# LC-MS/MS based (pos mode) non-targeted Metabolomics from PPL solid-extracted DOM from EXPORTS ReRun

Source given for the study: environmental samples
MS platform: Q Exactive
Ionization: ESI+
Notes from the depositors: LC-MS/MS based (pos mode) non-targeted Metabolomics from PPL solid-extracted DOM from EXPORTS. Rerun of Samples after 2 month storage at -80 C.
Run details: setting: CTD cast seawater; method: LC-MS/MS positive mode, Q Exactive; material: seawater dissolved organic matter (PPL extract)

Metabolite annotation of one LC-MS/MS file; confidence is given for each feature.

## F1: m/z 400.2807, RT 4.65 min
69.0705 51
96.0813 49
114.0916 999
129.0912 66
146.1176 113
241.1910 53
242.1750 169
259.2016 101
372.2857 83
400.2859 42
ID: Ion C20H38N3O5+, likely [M+H]+ of C20H37N3O5; structure open.
Ranked candidates for C20H37N3O5 [M+H]+: COC(=O)CCCCCNC(=O)CCCCCNC(=O)CCCCCNC=O (in silico): 0.17; something else: 0.83

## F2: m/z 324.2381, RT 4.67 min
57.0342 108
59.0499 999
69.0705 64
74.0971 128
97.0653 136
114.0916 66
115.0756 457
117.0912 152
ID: Ion C15H34NO6+, likely [M+NH4]+ of C15H30O6; structure open.

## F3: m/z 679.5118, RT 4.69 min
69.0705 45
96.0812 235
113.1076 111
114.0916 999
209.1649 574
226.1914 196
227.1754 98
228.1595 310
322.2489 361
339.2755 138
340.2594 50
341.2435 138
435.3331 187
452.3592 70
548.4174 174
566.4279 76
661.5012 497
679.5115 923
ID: The ion is C36H67N6O6+. Likely class: Lactams.

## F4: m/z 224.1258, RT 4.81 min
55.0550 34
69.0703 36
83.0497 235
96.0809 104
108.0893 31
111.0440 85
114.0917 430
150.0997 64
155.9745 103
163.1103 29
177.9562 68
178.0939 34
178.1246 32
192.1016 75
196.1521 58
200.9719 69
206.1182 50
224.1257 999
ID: Ion C10H19NNaO3+, likely [M+Na]+ of C10H19NO3; structure open. This ion alone may not settle the call.

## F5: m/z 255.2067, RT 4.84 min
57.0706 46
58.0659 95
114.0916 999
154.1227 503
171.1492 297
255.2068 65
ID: The ion is C14H27N2O2+.

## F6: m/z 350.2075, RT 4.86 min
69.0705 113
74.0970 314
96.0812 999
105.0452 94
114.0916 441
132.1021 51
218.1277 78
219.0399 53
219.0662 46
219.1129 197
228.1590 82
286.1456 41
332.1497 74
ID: Ion C18H28N3O4+, likely [M+H]+ of C18H27N3O4; structure open. Likely class: Pyridines and derivatives.
Ranked candidates for C18H27N3O4 [M+H]+: O=C(O)CCCCCNC(=O)CCCCCNC(=O)c1ccccn1 (in silico): 0.21; something else: 0.79

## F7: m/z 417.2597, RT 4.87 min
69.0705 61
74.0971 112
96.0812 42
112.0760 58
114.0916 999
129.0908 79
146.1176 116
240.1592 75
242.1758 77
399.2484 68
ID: Ion C20H37N2O7+, likely [M+H]+ of C20H36N2O7; structure open. Likely class: Fatty Acyls.

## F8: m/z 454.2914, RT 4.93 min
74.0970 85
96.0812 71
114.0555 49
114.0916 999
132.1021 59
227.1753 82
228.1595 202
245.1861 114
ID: Tentative composition C23H40N3O6+.
